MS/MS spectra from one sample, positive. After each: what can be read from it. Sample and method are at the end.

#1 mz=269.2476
strong (>30%): 81.0700 [C6H9+] 83.0856 [C6H11+] 93.0699 [C7H9+] 95.0854 [C7H11+] 97.1011 [C7H13+] 107.0855 [C8H11+] 109.1012 [C8H13+] 121.1011 [C9H13+] 135.1166 [C10H15+] 149.1324 163.1480 219.2106 [C16H27+ (loss of CH6O2)] 237.2211 [C16H29O+ (loss of CH4O)]
medium (5-30%): 97.0648 [C6H9O+] 111.0803 [C7H11O+] 111.1168 [C8H15+] 123.1167 [C9H15+] 137.1325 [C10H17+]
Assignment: Composition C17H33O2+; not identified further. (p = 1.00). Observed at 8.4 min.
Structure candidates for C17H34O3 [M+H-H2O]+, most likely first: methyl 7-hydroxyhexadecanoate, CCCCCCCCCC(O)CCCCCC(=O)OC: 0.07; methyl 10-hydroxyhexadecanoate, CCCCCCC(O)CCCCCCCCC(=O)OC: 0.07; methyl 8-hydroxyhexadecanoate, CCCCCCCCC(O)CCCCCCC(=O)OC: 0.06; methyl 6-hydroxyhexadecanoate, CCCCCCCCCCC(O)CCCCC(=O)OC: 0.05; methyl 9-hydroxyhexadecanoate, CCCCCCCC(O)CCCCCCCC(=O)OC: 0.03; none of these: 0.72

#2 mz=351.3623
strong (>30%): 81.0700 [C6H9+] 83.0857 [C6H11+] 95.0855 [C7H11+] 97.1012 [C7H13+] 109.1012 [C8H13+]
medium (5-30%): 85.1013 [C6H13+] 111.1168 [C8H15+] 123.1167 [C9H15+] 125.1323 [C9H17+] 137.1324 [C10H17+] 151.1482 [C11H19+] 333.3517 [C24H45+ (loss of H2O)]
weak (<5%): 79.0544 165.1640 351.3630 [precursor]
Assignment: Composition C24H47O+; not identified further. (p = 0.97). Observed at 8.8 min.

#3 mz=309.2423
strong (>30%): 81.0699 [C6H9+] 95.0855 [C7H11+] 109.1009 [C8H13+] 309.2420 [precursor]
medium (5-30%): 79.0545 [C6H7+] 83.0856 [C6H11+] 91.0542 [C7H7+] 93.0700 [C7H9+] 97.0647 [C6H9O+] 97.1014 [C7H13+] 105.0703 [C8H9+] 107.0854 [C8H11+] 119.0851 [C9H11+] 121.1009 [C9H13+] 123.1169 [C9H15+] 133.1009 [C10H13+] 135.1167 [C10H15+] 147.1170 [C11H15+]
Assignment: Composition C19H33O3+; not identified further. Possibly formed in the source. (p = 1.00). Observed at 8.3 min.

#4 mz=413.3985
strong (>30%): 81.0700 [C6H9+] 83.0856 [C6H11+] 95.0854 [C7H11+] 97.1012 [C7H13+] 109.1011 [C8H13+] 123.1167 [C9H15+]
medium (5-30%): 93.0699 [C7H9+] 107.0857 [C8H11+] 111.1167 [C8H15+] 121.1012 [C9H13+] 125.1324 [C9H17+] 135.1170 [C10H15+] 137.1324 [C10H17+] 149.1326 [C11H17+] 151.1479 [C11H19+] 359.3669 [C26H47+ (loss of 3 H2O)] 377.3760 395.3875 [C26H51O2+ (loss of H2O)]
Assignment: Likely formula C26H52O3 ([M+H]+, ion C26H53O3+). (p = 0.86). Observed at 8.4 min.

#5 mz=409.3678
strong (>30%): 81.0700 [C6H9+] 95.0855 [C7H11+] 109.1012 [C8H13+] 123.1168 [C9H15+] 391.3570 [C26H47O2+ (loss of H2O)]
medium (5-30%): 79.0543 83.0857 [C6H11+] 93.0699 [C7H9+] 97.1012 [C7H13+] 107.0853 [C8H11+] 111.1169 [C8H15+] 121.1010 [C9H13+] 135.1169 [C10H15+] 137.1325 [C10H17+] 151.1481 [C11H19+] 251.2364 345.3521 373.3467 [C26H45O+ (loss of 2 H2O)]
Assignment: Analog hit: FA 22:1 | [M+H]+ | delta +70.0419 | +C4H6O. So [M+H]+ of C26H48O3. The formula is firmer than the structure. Observed at 9.1 min.

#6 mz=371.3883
strong (>30%): 83.0857 [C6H11+] 85.1013 [C6H13+] 97.1012 [C7H13+] 111.1168 [C8H15+]
medium (5-30%): 125.1324 [C9H17+]
weak (<5%): 81.0701 [C6H9+] 139.1482 [C10H19+]
Assignment: Likely formula C24H50O2 ([M+H]+, ion C24H51O2+). (p = 0.93). Observed at 9.3 min.
Structure candidates for C24H50O2 [M+H]+, most likely first: tetracosane-1,14-diol, CCCCCCCCCCC(O)CCCCCCCCCCCCCO: 0.12; tetracosane-1,15-diol, CCCCCCCCCC(O)CCCCCCCCCCCCCCO: 0.09; tetracosane-1,12-diol, CCCCCCCCCCCCC(O)CCCCCCCCCCCO: 0.08; 1,24-Tetracosanediol, OCCCCCCCCCCCCCCCCCCCCCCCCO: 0.05; CCCCCCCCCCCC(O)CCCCCCCCCCCCO (in silico): 0.04; none of these: 0.62

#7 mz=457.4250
strong (>30%): 81.0700 [C6H9+] 83.0856 [C6H11+] 95.0855 [C7H11+] 97.1011 [C7H13+] 109.1011 [C8H13+] 121.1010 [C9H13+] 385.3831 [C28H49+ (loss of H8O4)] 403.3930 [C28H51O+ (loss of 3 H2O)]
medium (5-30%): 79.0542 [C6H7+] 93.0700 [C7H9+] 107.0854 [C8H11+] 111.0802 [C7H11O+] 111.1168 [C8H15+] 123.1167 [C9H15+] 135.1167 [C10H15+] 137.1322 [C10H17+] 149.1321 [C11H17+] 421.4036 [C28H53O2+ (loss of 2 H2O)]
Assignment: Likely formula C28H56O4 ([M+H]+, ion C28H57O4+). (p = 0.91). Observed at 7.8 min.
Structure candidates for C28H56O4 [M+H]+, most likely first: 2-[1,2,2-tris(2-hydroxyethyl)cycloicosyl]ethanol, OCCC1(CCO)CCCCCCCCCCCCCCCCCCC1(CCO)CCO: 0.17; [1,2,2-tris(hydroxymethyl)cyclotetracosyl]methanol, OCC1(CO)CCCCCCCCCCCCCCCCCCCCCCC1(CO)CO: 0.04; none of these: 0.79

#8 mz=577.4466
strong (>30%): 81.0700 [C6H9+] 95.0856 [C7H11+] 121.1011 [C9H13+] 141.1275 [C9H17O+] 155.1067 [C9H15O2+] 223.2061 [C15H27O+] 251.2014 [C16H27O2+] 309.2428 [C19H33O3+] 325.2377 [C19H33O4+] 559.4351 [C35H59O5+ (loss of H2O)]
medium (5-30%): 93.0699 [C7H9+] 107.0854 [C8H11+] 109.1012 [C8H13+] 113.0960 [C7H13O+] 123.1169 [C9H15+] 125.0959 [C8H13O+] 135.1171 [C10H15+] 217.1958 [C16H25+]
Assignment: Ion formula probably C35H61O6+. (p = 0.90). Observed at 8.0 min.

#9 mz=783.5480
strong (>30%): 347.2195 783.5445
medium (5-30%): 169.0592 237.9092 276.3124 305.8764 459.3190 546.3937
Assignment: No confident match or formula. Observed at 9.2 min.

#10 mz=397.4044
strong (>30%): 81.0700 [C6H9+] 83.0857 [C6H11+] 95.0856 [C7H11+] 97.1012 [C7H13+] 109.1012 [C8H13+] 111.1167 [C8H15+]
medium (5-30%): 85.0648 [C5H9O+] 85.1013 [C6H13+] 123.1167 [C9H15+] 125.1326 [C9H17+] 137.1324 [C10H17+] 151.1479 [C11H19+] 361.3828 [C26H49+ (loss of 2 H2O)] 379.3931 [C26H51O+ (loss of H2O)]
weak (<5%): 79.0541 139.1483 200.9010
Assignment: Composition C26H53O2+; not identified further. Likely class: Fatty Acyls. (p = 1.00). Observed at 8.2 min.

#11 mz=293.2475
strong (>30%): 81.0700 [C6H9+] 95.0855 [C7H11+] 109.1012 [C8H13+] 123.1167 [C9H15+] 293.2471 [precursor]
medium (5-30%): 79.0543 [C6H7+] 83.0856 [C6H11+] 93.0698 [C7H9+] 107.0853 [C8H11+] 121.1012 [C9H13+] 133.1008 [C10H13+] 137.1325 [C10H17+] 147.1168 [C11H15+] 161.1322 [C12H17+] 173.1321 187.1478 243.2114 [C18H27+ (loss of CH6O2)] 261.2210 [C18H29O+ (loss of CH4O)]
Assignment: Likely formula C19H32O2 ([M+H]+, ion C19H33O2+). Likely class: Fatty Acyls. (p = 0.93). Observed at 8.0 min.

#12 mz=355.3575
strong (>30%): 81.0700 [C6H9+] 83.0856 [C6H11+] 95.0855 [C7H11+] 97.1013 [C7H13+] 109.1012 [C8H13+]
medium (5-30%): 79.0544 [C6H7+] 85.1013 [C6H13+] 111.1168 [C8H15+] 123.1167 [C9H15+] 125.1327 [C9H17+] 137.1327 [C10H17+]
weak (<5%): 112.8971 147.8738
Assignment: Likely formula C23H46O2 ([M+H]+, ion C23H47O2+). (p = 0.84). Observed at 8.8 min.

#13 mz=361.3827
strong (>30%): 81.0700 [C6H9+] 83.0856 [C6H11+] 95.0855 [C7H11+] 97.1012 [C7H13+] 109.1012 [C8H13+] 123.1167 [C9H15+] 361.3817 [precursor]
medium (5-30%): 85.1013 [C6H13+] 104.9683 111.1166 [C8H15+] 125.1324 [C9H17+] 137.1327 [C10H17+] 151.1480 [C11H19+]
weak (<5%): 79.8942 110.9733 134.1488 330.3686
Assignment: Composition C26H49+; not identified further. (p = 0.92). Observed at 8.2 min.

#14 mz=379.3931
strong (>30%): 81.0701 [C6H9+] 83.0857 [C6H11+] 95.0855 [C7H11+] 97.1012 [C7H13+] 109.1012 [C8H13+] 111.1167 [C8H15+] 379.3933 [precursor]
medium (5-30%): 85.0649 [C5H9O+] 85.1012 [C6H13+] 99.9050 123.1171 [C9H15+] 125.1323 [C9H17+] 137.1323 [C10H17+] 139.1481 [C10H19+] 263.2006 279.9860
Assignment: Composition C26H51O+; not identified further. (p = 0.98) Possibly an in-source product of scan 10. Observed at 8.2 min.

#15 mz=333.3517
strong (>30%): 81.0701 [C6H9+] 83.0857 [C6H11+] 95.0856 [C7H11+] 97.1012 [C7H13+] 109.1012 [C8H13+] 111.1168 [C8H15+]
medium (5-30%): 85.1015 [C6H13+] 123.1168 [C9H15+] 125.1327 [C9H17+] 137.1327 [C10H17+] 151.1482 [C11H19+] 333.3509 [precursor]
weak (<5%): 79.0542 [C6H7+] 165.1636
Assignment: Composition C24H45+; not identified further. (p = 0.94). Observed at 8.8 min.

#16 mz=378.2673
strong (>30%): 143.0162 [C6H7O2S+]
medium (5-30%): 89.0057 [C3H5OS+] 115.0212 [C5H7OS+] 175.0424 [C7H11O3S+] 329.2143 [C18H33O3S+ (loss of CH7NO)]
weak (<5%): 193.0529 [C7H13O4S+]
Assignment: Composition C19H40NO4S+; not identified further. (p = 0.97). Observed at 7.9 min.

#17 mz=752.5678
strong (>30%): 734.5565 [C43H76NO8+ (loss of H2O)] 752.5663 [precursor]
medium (5-30%): 100.1120 [C6H14N+] 144.1020 [C7H14NO2+] 446.3472 [C24H48NO6+] 524.3579 [C29H50NO7+]
weak (<5%): 81.0700 137.0962 [C9H13O+] 162.1125 236.1505 428.3356
Assignment: Level 4: C43H77NO9 | [M+H]+. Observed at 8.0 min.

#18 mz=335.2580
strong (>30%): 335.2581 [precursor]
medium (5-30%): 81.0700 [C6H9+] 95.0856 [C7H11+] 109.1011 [C8H13+] 149.1324 [C11H17+] 151.1117 [C10H15O+] 303.2324 [C20H31O2+ (loss of CH4O)]
weak (<5%): 83.0857 [C6H11+] 93.0699 [C7H9+] 107.0855 [C8H11+] 109.0645 [C7H9O+] 119.0855 [C9H11+] 121.1011 [C9H13+] 133.1007 [C10H13+] 147.1167 [C11H15+] 165.1270 [C11H17O+] 261.2220 [C18H29O+ (loss of C3H6O2)] 275.2365 [C19H31O+ (loss of C2H4O2)]
Assignment: Composition C21H35O3+; not identified further. (p = 1.00). Observed at 7.9 min.

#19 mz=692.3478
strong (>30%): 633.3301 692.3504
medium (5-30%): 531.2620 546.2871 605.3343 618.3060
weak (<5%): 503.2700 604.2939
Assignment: No annotation. Observed at 8.0 min.

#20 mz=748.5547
strong (>30%): 264.2684 [C18H34N+] 282.2794 [C18H36NO+] 300.2900 [C18H38NO2+] 554.5151 [C34H68NO4+] 572.5233 [C34H70NO5+]
medium (5-30%): 81.0701 [C6H9+] 95.0854 [C7H11+] 109.1012 [C8H13+] 116.0708 [C5H10NO2+] 121.1017 [C9H13+] 184.0733 252.2681 [C17H34N+] 265.2520 [C18H33O+] 270.2802 [C17H36NO+] 303.2290 406.3334 407.3352 [C22H47O6+] 536.5043 [C34H66NO3+]
Assignment: Likely formula C40H77NO11 ([M+H]+, ion C40H78NO11+). (p = 0.94). Observed at 8.6 min.
Structure candidates for C40H77NO11 [M+H]+, most likely first: CCCCCCCCCCCCCCC(O)C(=O)NC(COC1OC(C(=O)O)C(O)C(O)C1O)C(O)C(O)CCCCCCCCCCCCCC (in silico): 0.15; CCCCCCCCCCCCCCC(O)C(=O)NC(COC1OC(C(=O)O)C(O)C(O)C1O)C(O)C(O)CCCCCCCCCCCC(C)C (in silico): 0.04; none of these: 0.81

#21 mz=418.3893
strong (>30%): 89.0597 133.0858 151.0965 [C6H15O4+]
medium (5-30%): 81.0701 [C6H9+] 83.0856 [C6H11+] 85.1011 [C6H13+] 95.0855 [C7H11+] 97.1012 [C7H13+] 107.0704 [C4H11O3+] 111.1166 [C8H15+]
weak (<5%): 205.8586
Assignment: Likely formula C24H48O4 ([M+NH4]+, ion C24H52NO4+). Likely class: Organooxygen compounds. (p = 0.98). Observed at 8.5 min.
Structure candidates for C24H48O4 [M+NH4]+, most likely first: 2-[2-[2-[(Z)-octadec-9-enoxy]ethoxy]ethoxy]ethanol, CCCCCCCCC=CCCCCCCCCOCCOCCOCCO: 0.44; none of these: 0.56

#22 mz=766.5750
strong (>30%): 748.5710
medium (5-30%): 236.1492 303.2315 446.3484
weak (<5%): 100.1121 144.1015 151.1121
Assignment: No confident match or formula. Observed at 8.4 min.

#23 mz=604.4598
strong (>30%): 250.2530 [C17H32N+] 332.2253 [C17H34NO3S+]
medium (5-30%): 82.0653 [C5H8N+] 150.0221 [C4H8NO3S+] 586.4488 [C33H64NO5S+ (loss of H2O)]
weak (<5%): 81.0699 [C6H9+] 83.0857 93.0698 95.0857
Assignment: Likely formula C33H65NO6S ([M+H]+, ion C33H66NO6S+). (p = 0.94). Observed at 8.9 min.
Structure candidates for C33H65NO6S [M+H]+, most likely first: CC(C)CCCCCCCCCC=CC(O)C(CS(=O)(=O)O)NC(=O)C(O)CCCCCCCCCCCC(C)C (in silico): 0.17; CCCCCCCCCCCCC=CC(O)C(CS(=O)(=O)O)NC(=O)C(O)CCCCCCCCCCCCCC: 0.10; none of these: 0.73

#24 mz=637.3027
strong (>30%): 545.2545 [C34H33N4O3+ (loss of C3H8O3)] 605.2756 [C36H37N4O5+ (loss of CH4O)] 637.3016 [precursor]
medium (5-30%): 485.2351 503.2445 535.2696 [C33H35N4O3+] 573.2479 [C35H33N4O4+ (loss of C2H8O2)]
weak (<5%): 459.2210 517.2574 [C32H37O6+] 563.2700
Assignment: Likely formula C37H40N4O6 ([M+H]+, ion C37H41N4O6+). (p = 0.99). Observed at 8.7 min.
Structure candidates for C37H40N4O6 [M+H]+, most likely first: C=Cc1c(C)c2cc3nc(c(CC(=O)OC)c4nc(cc5[nH]c(cc1[nH]2)c(C)c5CC)C(C)=C4C(=O)OC)C(=CCC(=O)OC)C3C: 0.26; C=Cc1c(C)c2cc3nc(c(CCC(=O)OC)c4nc(cc5[nH]c(cc1[nH]2)c(C)c5CC)C(C)=C4C(=O)OC)C(CCC(=O)O)=C3C: 0.03; none of these: 0.71

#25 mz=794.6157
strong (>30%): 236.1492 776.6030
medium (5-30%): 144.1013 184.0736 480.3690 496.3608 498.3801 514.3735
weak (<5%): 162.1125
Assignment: Not annotated. Observed at 7.9 min.

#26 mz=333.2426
strong (>30%): 79.0545 [C6H7+] 81.0701 [C6H9+] 91.0543 [C7H7+] 93.0699 [C7H9+] 95.0856 [C7H11+] 105.0700 [C8H9+] 107.0856 [C8H11+] 109.1012 [C8H13+] 119.0857 [C9H11+] 121.1009 [C9H13+] 133.1012 [C10H13+] 161.1322 [C12H17+] 333.2429 [precursor]
medium (5-30%): 117.0698 [C9H9+] 131.0856 [C10H11+] 135.1166 [C10H15+] 145.1013 [C11H13+] 159.1171 [C12H15+]
Assignment: Composition C21H33O3+; not identified further. (p = 1.00). Observed at 8.1 min.

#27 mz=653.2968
strong (>30%): 535.2704 579.2598 [C34H35N4O5+ (loss of C3H6O2)] 653.2967 [precursor]
medium (5-30%): 451.2507 465.2281 480.2514 503.2445 551.2668 561.2503 [C34H33N4O4+ (loss of C3H8O3)] 594.2835 621.2705 [C36H37N4O6+ (loss of CH4O)]
weak (<5%): 421.2392 [C28H29N4+] 463.2112 479.2439 519.2389 590.2531 593.2729 622.2805
Assignment: Likely formula C37H40N4O7 ([M+H]+, ion C37H41N4O7+). (p = 0.95). Observed at 9.0 min.
Structure candidates for C37H40N4O7 [M+H]+, most likely first: C=Cc1c(C)c2cc3nc(c4c5nc(cc6[nH]c(cc1[nH]2)c(C)c6CC)C(C)=C5C(=O)OC4(OC)C(=O)OC)C(CCC(=O)OC)C3C: 0.27; C=Cc1c2[nH]c(c1C)C=C1N=C(C(=C(O)C(=O)OC)C3=NC(=CC4=NC(=C2)C(C)=C4CC)C(C)=C3C(=O)OC)C(CCC(=O)OC)C1C: 0.24; CCC1=C(C=O)c2cc3[nH]c(cc4nc(c5c6[nH]c(cc1n2)c(C)c6C(=O)C5(OC)C(=O)OC)C(CCC(=O)OC)C4C)c(C)c3CC (in silico): 0.03; none of these: 0.46

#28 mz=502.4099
strong (>30%): 109.1012 [C8H13+] 229.1436 [C12H21O4+] 313.2738 [C19H37O3+] 467.3732 [C28H51O5+ (loss of H2O + NH3)]
medium (5-30%): 81.0701 [C6H9+] 83.0857 [C6H11+] 85.1013 [C6H13+] 95.0856 [C7H11+] 97.1012 [C7H13+] 123.1168 [C9H15+] 155.1068 [C9H15O2+] 173.1166 [C9H17O3+] 239.2384 461.3386
weak (<5%): 137.0962 165.2157
Assignment: Composition C28H56NO6+; not identified further. (p = 1.00). Observed at 8.9 min.

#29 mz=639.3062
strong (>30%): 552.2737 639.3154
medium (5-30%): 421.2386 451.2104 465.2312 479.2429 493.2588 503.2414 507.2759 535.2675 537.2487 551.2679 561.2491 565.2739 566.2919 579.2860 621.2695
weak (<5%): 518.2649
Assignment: No confident match or formula. Observed at 8.0 min.

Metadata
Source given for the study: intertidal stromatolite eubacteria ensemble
Mass spectrometer: Q Exactive
Preparation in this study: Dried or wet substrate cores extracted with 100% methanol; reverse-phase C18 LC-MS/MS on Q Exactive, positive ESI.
Run details: material: stromatolite substrate core; method: C18 reverse phase, positive ESI, Q Exactive; core depth: top; extract: methanol (100%)
Study: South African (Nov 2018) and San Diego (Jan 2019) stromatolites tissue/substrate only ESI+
